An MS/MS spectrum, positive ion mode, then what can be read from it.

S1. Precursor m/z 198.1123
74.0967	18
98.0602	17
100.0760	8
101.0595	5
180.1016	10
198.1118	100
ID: Ion formula C10H16NO3+; adduct and structure open. Elutes at 1.1 min.

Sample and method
Species: Rattus norvegicus
MS platform: Q Exactive
Preparation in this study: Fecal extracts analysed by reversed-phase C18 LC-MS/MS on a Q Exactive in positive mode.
Material: feces
Treatment: prebiotic diet
Project: ONR Primary - Rat - fecal
